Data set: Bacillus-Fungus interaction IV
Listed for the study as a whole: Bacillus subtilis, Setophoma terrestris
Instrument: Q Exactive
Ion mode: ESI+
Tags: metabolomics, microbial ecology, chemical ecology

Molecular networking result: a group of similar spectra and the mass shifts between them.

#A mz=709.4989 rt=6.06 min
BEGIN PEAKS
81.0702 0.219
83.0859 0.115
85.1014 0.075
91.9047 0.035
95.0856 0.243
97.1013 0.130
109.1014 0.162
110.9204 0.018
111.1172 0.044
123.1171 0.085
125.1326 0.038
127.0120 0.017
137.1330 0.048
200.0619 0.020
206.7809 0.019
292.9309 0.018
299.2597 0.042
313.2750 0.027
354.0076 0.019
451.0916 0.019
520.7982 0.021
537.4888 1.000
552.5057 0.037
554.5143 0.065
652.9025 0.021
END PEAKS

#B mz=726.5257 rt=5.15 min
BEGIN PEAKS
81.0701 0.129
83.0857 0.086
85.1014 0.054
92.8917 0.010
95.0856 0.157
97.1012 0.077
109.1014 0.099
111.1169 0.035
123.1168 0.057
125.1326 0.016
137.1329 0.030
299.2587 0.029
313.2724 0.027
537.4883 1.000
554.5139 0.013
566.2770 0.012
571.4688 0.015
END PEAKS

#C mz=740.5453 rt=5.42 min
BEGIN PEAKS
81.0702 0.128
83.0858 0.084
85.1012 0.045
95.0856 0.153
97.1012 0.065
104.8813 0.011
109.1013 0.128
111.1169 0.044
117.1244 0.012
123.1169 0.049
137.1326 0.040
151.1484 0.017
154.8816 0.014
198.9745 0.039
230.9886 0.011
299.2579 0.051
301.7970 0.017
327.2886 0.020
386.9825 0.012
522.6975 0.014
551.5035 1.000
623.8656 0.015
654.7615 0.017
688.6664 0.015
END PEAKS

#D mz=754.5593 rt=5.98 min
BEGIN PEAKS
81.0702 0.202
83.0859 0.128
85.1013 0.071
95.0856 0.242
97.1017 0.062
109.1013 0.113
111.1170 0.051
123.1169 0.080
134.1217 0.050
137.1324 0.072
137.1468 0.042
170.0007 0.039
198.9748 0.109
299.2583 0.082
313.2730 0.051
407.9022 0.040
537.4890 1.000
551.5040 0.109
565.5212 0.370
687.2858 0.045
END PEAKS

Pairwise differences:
B vs A: delta m/z 17.0268, +H3N
C vs B: delta m/z 14.0196, +CH2
D vs B: delta m/z 28.0336, +C2H4

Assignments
B: Fragments are those of a phosphatidylglycerol (or its isomer BMP). Mass fits PG 31:0, C37H73O10P, as [M+NH4]+.
A: C37H74O10P+; most likely C37H73O10P as [M+H]+. No structure assigned. Likely class: Glycerophospholipids.
C: Lipid: PG 32:0 (C38H75O10P, [M+NH4]+).
D: PG 33:0, C39H77O10P, [M+NH4]+; phosphatidylglycerol (or its isomer BMP) by its class-specific fragments. Only the total of carbons and double bonds is known.
